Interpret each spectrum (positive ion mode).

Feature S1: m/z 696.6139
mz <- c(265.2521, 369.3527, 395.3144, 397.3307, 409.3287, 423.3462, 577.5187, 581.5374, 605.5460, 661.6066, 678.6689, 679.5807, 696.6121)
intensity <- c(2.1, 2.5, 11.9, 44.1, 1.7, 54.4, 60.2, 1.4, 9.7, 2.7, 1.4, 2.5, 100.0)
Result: Ion C42H82NO6+, likely [M+NH4]+ of C42H78O6; structure open. RT = 9.0 min.
Fragment ions: 696.6121 = C42H82NO6+ (precursor); 577.5187 = C37H69O4+; 423.3462 = C26H47O4+; 397.3307 = C24H45O4+; 395.3144 = C24H43O4+; 369.3527 = C27H45+

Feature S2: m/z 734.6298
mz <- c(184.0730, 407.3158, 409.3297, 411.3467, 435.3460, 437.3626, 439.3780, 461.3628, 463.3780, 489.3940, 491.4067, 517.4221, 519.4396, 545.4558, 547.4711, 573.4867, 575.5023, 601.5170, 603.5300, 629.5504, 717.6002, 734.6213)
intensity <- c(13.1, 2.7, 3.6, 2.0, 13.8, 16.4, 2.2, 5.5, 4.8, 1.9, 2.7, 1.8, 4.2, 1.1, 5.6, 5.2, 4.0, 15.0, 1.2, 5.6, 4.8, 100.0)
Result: triacylglycerol; TG 42:3; C45H80O6; [M+NH4]+. RT = 9.0 min.
Fragment ions: 734.6213 = C45H84NO6+ (precursor); 717.6002 = C45H81O6+ (loss of NH3); 629.5504 = C41H73O4+; 601.5170 = C39H69O4+; 575.5023 = C37H67O4+; 573.4867 = C37H65O4+; 547.4711 = C35H63O4+; 545.4558 = C35H61O4+; 519.4396 = C33H59O4+; 489.3940 = C31H53O4+; 463.3780 = C29H51O4+; 461.3628 = C29H49O4+; 439.3780 = C27H51O4+; 437.3626 = C27H49O4+; 435.3460 = C27H47O4+; 411.3467 = C25H47O4+; 409.3297 = C25H45O4+; 407.3158 = C25H43O4+

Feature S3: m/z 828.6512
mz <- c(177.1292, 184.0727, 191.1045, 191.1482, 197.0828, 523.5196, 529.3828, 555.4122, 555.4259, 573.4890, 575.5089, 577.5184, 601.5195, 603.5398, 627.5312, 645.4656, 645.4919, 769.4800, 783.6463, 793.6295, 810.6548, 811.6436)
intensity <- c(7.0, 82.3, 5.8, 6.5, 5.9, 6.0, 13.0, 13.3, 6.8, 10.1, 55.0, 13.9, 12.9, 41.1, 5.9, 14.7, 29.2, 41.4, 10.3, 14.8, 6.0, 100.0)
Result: Formula only (level 4): ion C47H91NO8P+; adduct uncertain. RT = 9.4 min.
Fragment ions: 811.6436 = C47H90NO7P+•; 601.5195 = C39H69O4+; 577.5184 = C37H69O4+; 573.4890 = C37H65O4+; 184.0727 = C5H15NO4P+

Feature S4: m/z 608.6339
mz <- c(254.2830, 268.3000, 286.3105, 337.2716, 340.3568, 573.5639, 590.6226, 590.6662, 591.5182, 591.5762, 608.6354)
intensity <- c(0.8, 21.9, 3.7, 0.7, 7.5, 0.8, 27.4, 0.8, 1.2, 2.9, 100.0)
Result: Ion C40H82NO2+, likely [M+H]+ of C40H81NO2; structure open. RT = 8.9 min.
Candidates for C40H81NO2 [M+H]+, with the chance of each: N-[(2S,3R)-3-hydroxyoctadecan-2-yl]docosanamide, CCCCCCCCCCCCCCCCCCCCCC(=O)NC(C)C(O)CCCCCCCCCCCCCCC: 0.30; CCCCCCCCCCCCCCCCCCCCCC(=O)NC(CO)CCCCCCCCCCCCCCCC (in silico): 0.05; none of these: 0.65
Fragment ions: 608.6354 = C40H82NO2+ (precursor); 590.6226 = C40H80NO+ (loss of H2O); 340.3568 = C22H46NO+; 286.3105 = C18H40NO+; 268.3000 = C18H38N+

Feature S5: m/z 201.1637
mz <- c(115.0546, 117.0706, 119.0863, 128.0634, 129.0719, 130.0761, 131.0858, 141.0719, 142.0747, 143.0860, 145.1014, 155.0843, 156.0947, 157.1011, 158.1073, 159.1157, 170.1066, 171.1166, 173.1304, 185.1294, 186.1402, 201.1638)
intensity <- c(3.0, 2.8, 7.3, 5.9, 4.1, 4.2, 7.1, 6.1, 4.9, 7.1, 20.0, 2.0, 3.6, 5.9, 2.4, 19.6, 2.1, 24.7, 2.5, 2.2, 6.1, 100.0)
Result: Ion formula C15H21+; adduct and structure open. RT = 9.1 min.
Fragment ions: 201.1638 = C15H21+ (precursor); 186.1402 = C14H18+•; 171.1166 = C13H15+ (loss of C2H6); 157.1011 = C12H13+ (loss of C3H8); 145.1014 = C11H13+ (loss of C4H8); 143.0860 = C11H11+ (loss of C4H10); 131.0858 = C10H11+ (loss of C5H10); 119.0863 = C9H11+ (loss of C6H10); 117.0706 = C9H9+ (loss of C6H12); 115.0546 = C9H7+ (loss of C6H14)

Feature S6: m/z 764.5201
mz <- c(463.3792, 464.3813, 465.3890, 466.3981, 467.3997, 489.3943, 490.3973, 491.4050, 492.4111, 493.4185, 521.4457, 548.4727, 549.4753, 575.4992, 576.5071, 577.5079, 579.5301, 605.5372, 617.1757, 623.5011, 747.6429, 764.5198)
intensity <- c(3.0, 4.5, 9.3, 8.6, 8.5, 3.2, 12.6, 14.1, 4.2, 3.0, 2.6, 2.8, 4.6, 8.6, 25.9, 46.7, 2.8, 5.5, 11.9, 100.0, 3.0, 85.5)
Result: Fragments are those of a phosphatidylethanolamine. Mass fits PE 38:6, C43H74NO8P, as [M+H]+. RT = 9.4 min

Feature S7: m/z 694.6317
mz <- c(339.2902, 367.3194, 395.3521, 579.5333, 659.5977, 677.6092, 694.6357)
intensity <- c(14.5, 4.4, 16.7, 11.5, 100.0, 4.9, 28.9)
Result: Ion C43H84NO5+, likely [M+NH4]+ of C43H80O5; structure open. Likely class: Glycerolipids. RT = 8.9 min.
Fragment ions: 694.6357 = C43H84NO5+ (precursor); 677.6092 = C43H81O5+ (loss of NH3); 659.5977 = C43H79O4+ (loss of H2O + NH3); 579.5333 = C37H71O4+; 395.3521 = C25H47O3+; 367.3194 = C23H43O3+; 339.2902 = C21H39O3+

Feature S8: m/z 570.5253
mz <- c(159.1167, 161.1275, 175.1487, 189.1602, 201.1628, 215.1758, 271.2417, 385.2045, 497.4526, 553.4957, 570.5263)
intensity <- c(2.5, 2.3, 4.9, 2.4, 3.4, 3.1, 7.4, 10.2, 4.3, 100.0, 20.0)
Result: Ion formula C38H68NO2+; adduct and structure open. RT = 9.1 min.
Fragment ions: 570.5263 = C38H68NO2+ (precursor); 553.4957 = C38H65O2+ (loss of NH3); 271.2417 = C20H31+; 175.1487 = C13H19+

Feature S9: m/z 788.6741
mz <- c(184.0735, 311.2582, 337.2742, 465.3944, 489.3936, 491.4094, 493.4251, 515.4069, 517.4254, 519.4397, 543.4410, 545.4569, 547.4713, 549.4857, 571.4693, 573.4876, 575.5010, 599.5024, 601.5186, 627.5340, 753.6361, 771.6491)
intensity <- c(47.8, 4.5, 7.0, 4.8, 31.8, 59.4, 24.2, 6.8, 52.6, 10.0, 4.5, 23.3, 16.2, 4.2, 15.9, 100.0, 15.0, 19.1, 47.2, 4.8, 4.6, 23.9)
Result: Level 3: TG 46:4 | C49H86O6 | [M+NH4]+. RT = 9.4 min.
Fragment ions: 771.6491 = C49H87O6+ (loss of NH3); 753.6361 = C49H85O5+ (loss of H2O + NH3); 627.5340 = C41H71O4+; 601.5186 = C39H69O4+; 599.5024 = C39H67O4+; 575.5010 = C37H67O4+; 573.4876 = C37H65O4+; 571.4693 = C37H63O4+; 549.4857 = C35H65O4+; 547.4713 = C35H63O4+; 545.4569 = C35H61O4+; 543.4410 = C35H59O4+; 519.4397 = C33H59O4+; 517.4254 = C33H57O4+; 515.4069 = C33H55O4+; 493.4251 = C31H57O4+; 491.4094 = C31H55O4+; 489.3936 = C31H53O4+; 465.3944 = C29H53O4+; 337.2742 = C21H37O3+; 311.2582 = C19H35O3+

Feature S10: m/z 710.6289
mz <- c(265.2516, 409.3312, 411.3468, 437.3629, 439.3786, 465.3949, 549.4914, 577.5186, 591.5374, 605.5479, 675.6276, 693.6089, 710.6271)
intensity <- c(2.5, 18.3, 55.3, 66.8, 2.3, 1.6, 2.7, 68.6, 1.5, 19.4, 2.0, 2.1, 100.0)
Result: Level 3: TG 40:1 | C43H80O6 | [M+NH4]+. Only the total of carbons and double bonds is known. RT = 9.2 min.
Fragment ions: 710.6271 = C43H84NO6+ (precursor); 605.5479 = C39H73O4+; 577.5186 = C37H69O4+; 437.3629 = C27H49O4+; 411.3468 = C25H47O4+; 409.3312 = C25H45O4+

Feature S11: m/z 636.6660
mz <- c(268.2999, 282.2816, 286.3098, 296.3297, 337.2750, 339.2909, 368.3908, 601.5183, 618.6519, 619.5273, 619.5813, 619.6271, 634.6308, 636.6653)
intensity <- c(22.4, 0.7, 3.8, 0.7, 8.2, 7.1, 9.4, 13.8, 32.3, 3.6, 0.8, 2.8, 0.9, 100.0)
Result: Ion C42H86NO2+, likely [M+H]+ of C42H85NO2; structure open. RT = 9.3 min.
Candidates for C42H85NO2 [M+H]+, with the chance of each: N-[(2S,3R)-3-hydroxyoctadecan-2-yl]tetracosanamide, CCCCCCCCCCCCCCCCCCCCCCCC(=O)NC(C)C(O)CCCCCCCCCCCCCCC: 0.28; none of these: 0.72
Fragment ions: 636.6653 = C42H86NO2+ (precursor); 618.6519 = C42H84NO+ (loss of H2O); 368.3908 = C24H50NO+; 286.3098 = C18H40NO+; 268.2999 = C18H38N+

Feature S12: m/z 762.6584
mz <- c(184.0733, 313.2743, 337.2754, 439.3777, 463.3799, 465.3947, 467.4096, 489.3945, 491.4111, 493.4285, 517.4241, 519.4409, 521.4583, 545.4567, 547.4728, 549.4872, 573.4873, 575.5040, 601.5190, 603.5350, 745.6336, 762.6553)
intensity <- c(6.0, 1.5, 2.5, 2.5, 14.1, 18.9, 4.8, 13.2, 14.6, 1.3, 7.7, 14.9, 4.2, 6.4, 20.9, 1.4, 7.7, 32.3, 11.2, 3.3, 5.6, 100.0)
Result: triacylglycerol; TG 44:3; C47H84O6; [M+NH4]+. Sum composition; the individual chains are not resolved. RT = 9.3 min.
Fragment ions: 762.6553 = C47H88NO6+ (precursor); 745.6336 = C47H85O6+ (loss of NH3); 603.5350 = C39H71O4+; 601.5190 = C39H69O4+; 575.5040 = C37H67O4+; 573.4873 = C37H65O4+; 549.4872 = C35H65O4+; 547.4728 = C35H63O4+; 545.4567 = C35H61O4+; 521.4583 = C33H61O4+; 519.4409 = C33H59O4+; 517.4241 = C33H57O4+; 491.4111 = C31H55O4+; 489.3945 = C31H53O4+; 467.4096 = C29H55O4+; 465.3947 = C29H53O4+; 463.3799 = C29H51O4+; 439.3777 = C27H51O4+; 337.2754 = C21H37O3+; 313.2743 = C19H37O3+

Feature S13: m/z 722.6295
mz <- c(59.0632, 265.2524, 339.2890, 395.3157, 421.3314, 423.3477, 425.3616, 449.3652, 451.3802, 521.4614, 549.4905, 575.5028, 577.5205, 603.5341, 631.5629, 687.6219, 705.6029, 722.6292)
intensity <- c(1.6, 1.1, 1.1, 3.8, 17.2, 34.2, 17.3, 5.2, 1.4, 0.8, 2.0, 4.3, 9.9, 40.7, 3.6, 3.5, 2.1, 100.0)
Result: triacylglycerol; TG 41:2; C44H80O6; [M+NH4]+. RT = 9.1 min.
Fragment ions: 722.6292 = C44H84NO6+ (precursor); 705.6029 = C44H81O6+ (loss of NH3); 631.5629 = C41H75O4+ (loss of C3H9NO2); 603.5341 = C39H71O4+; 577.5205 = C37H69O4+; 575.5028 = C37H67O4+; 549.4905 = C35H65O4+; 449.3652 = C28H49O4+; 425.3616 = C26H49O4+; 423.3477 = C26H47O4+; 421.3314 = C26H45O4+; 395.3157 = C24H43O4+

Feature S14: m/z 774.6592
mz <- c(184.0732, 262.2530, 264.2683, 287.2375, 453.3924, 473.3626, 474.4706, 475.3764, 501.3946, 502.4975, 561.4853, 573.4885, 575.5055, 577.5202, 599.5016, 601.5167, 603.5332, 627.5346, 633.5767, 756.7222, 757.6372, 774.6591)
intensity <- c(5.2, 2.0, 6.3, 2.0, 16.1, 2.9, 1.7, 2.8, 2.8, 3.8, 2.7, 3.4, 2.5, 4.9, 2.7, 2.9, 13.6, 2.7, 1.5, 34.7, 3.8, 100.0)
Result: Lipid: TG 45:4 (C48H84O6, [M+NH4]+). RT = 9.3 min.
Fragment ions: 774.6591 = C48H88NO6+ (precursor); 757.6372 = C48H85O6+ (loss of NH3); 627.5346 = C41H71O4+; 603.5332 = C39H71O4+; 601.5167 = C39H69O4+; 599.5016 = C39H67O4+; 577.5202 = C37H69O4+; 575.5055 = C37H67O4+; 573.4885 = C37H65O4+; 561.4853 = C36H65O4+; 502.4975 = C34H64NO+; 501.3946 = C32H53O4+; 475.3764 = C30H51O4+; 473.3626 = C30H49O4+; 453.3924 = C28H53O4+; 287.2375 = C20H31O+; 264.2683 = C18H34N+; 262.2530 = C18H32N+

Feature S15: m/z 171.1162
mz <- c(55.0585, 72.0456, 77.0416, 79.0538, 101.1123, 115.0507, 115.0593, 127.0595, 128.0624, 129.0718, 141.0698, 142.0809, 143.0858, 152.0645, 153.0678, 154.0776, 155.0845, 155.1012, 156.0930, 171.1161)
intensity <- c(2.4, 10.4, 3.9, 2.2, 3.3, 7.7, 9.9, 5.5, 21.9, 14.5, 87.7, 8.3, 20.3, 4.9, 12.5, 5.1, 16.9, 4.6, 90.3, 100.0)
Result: Ion formula C13H15+; adduct and structure open. May be an in-source fragment. RT = 9.1 min.
Fragment ions: 171.1161 = C13H15+ (precursor); 156.0930 = C12H12+•; 143.0858 = C11H11+ (loss of C2H4); 141.0698 = C11H9+ (loss of C2H6); 128.0624 = C10H8+•

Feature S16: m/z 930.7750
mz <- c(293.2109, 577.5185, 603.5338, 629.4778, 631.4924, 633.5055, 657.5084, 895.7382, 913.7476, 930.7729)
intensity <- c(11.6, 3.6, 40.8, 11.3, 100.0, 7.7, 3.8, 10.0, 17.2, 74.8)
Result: Best ion formula, uncertain: C57H104NO8+. RT = 9.0 min.
Fragment ions: 930.7729 = C57H104NO8+ (precursor); 913.7476 = C57H101O8+ (loss of NH3); 895.7382 = C57H99O7+ (loss of H2O + NH3); 633.5055 = C39H69O6+; 631.4924 = C39H67O6+; 629.4778 = C39H65O6+; 603.5338 = C39H71O4+; 293.2109 = C18H29O3+

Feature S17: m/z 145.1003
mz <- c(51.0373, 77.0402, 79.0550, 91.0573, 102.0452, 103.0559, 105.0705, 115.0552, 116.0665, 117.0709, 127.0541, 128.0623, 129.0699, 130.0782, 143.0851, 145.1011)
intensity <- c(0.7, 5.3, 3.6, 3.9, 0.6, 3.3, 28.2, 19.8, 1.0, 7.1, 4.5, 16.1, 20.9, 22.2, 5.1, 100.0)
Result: Ion formula C11H13+; adduct and structure open. RT = 9.0 min.
Fragment ions: 145.1011 = C11H13+ (precursor); 130.0782 = C10H10+•; 129.0699 = C10H9+ (loss of CH4); 117.0709 = C9H9+ (loss of C2H4); 115.0552 = C9H7+ (loss of C2H6); 105.0705 = C8H9+ (loss of C3H4); 79.0550 = C6H7+ (loss of C5H6)

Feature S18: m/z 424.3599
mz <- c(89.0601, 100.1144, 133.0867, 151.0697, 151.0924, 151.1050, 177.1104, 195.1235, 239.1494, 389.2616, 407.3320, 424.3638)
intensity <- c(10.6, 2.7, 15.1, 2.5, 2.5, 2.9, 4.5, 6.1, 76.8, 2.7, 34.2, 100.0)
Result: [M+NH4]+ of C22H46O6: Laureth-5, CCCCCCCCCCCCOCCOCCOCCOCCOCCO, or an isomer much like it. Likely class: Organooxygen compounds. RT = 9.3 min.
Candidates for C22H46O6 [M+NH4]+, with the chance of each: Laureth-5, CCCCCCCCCCCCOCCOCCOCCOCCOCCO: 0.39; CCCCCCCCCCC(C)OCCOCCOCCOCCOCCO: 0.04; none of these: 0.57
Fragment ions: 424.3638 = C22H50NO6+ (precursor); 239.1494 = C10H23O6+; 195.1235 = C8H19O5+

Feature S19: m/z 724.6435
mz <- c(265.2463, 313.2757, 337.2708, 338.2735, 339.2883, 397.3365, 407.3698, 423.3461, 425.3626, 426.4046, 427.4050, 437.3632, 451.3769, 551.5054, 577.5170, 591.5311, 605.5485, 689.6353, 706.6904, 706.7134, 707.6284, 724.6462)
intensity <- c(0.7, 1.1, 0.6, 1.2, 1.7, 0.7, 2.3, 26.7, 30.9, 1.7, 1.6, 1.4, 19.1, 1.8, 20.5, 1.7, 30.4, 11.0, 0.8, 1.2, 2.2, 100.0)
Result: Ion formula C44H86NO6+; adduct and structure open. RT = 9.4 min.
Fragment ions: 724.6462 = C44H86NO6+ (precursor); 689.6353 = C44H83NO4+•; 605.5485 = C39H73O4+; 577.5170 = C37H69O4+; 551.5054 = C35H67O4+; 451.3769 = C28H51O4+; 437.3632 = C27H49O4+; 425.3626 = C26H49O4+; 423.3461 = C26H47O4+; 339.2883 = C21H39O3+

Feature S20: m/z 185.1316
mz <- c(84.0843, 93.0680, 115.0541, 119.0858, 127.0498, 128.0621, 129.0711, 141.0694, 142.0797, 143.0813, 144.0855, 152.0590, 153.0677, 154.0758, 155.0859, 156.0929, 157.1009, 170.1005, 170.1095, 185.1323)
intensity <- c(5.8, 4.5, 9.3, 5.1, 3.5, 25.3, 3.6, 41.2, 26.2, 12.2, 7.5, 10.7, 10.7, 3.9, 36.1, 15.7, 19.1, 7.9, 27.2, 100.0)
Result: Ion formula C14H17+; adduct and structure open. May be an in-source fragment. RT = 9.1 min.
Fragment ions: 185.1323 = C14H17+ (precursor); 170.1095 = C13H14+•; 157.1009 = C12H13+ (loss of C2H4); 156.0929 = C12H12+•; 155.0859 = C12H11+ (loss of C2H6); 141.0694 = C11H9+ (loss of C3H8); 128.0621 = C10H8+•; 119.0858 = C9H11+ (loss of C5H6); 115.0541 = C9H7+ (loss of C5H10)

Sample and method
Source: Mus musculus
Sample metadata: method: positive mode; treatment: 5% ethanol diet, 10 days; genotype: Bmal1 knockdown (shBmal1 adenovirus); material: liver tissue (pooled)
Dataset: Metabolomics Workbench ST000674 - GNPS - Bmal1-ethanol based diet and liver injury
